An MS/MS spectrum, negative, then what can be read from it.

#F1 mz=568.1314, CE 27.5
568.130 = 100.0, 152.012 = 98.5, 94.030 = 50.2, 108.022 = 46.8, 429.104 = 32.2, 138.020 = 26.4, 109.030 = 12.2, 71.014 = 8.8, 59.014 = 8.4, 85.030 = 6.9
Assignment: Best formula C24H27NO15 as [M-H]-; not identified further.

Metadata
Organism listed for the study: Amorpha fruticosa
Instrument: Q Exactive
Project: Reference metabolome of Amorpha fruticosa, several tissues, redundant spectra removed
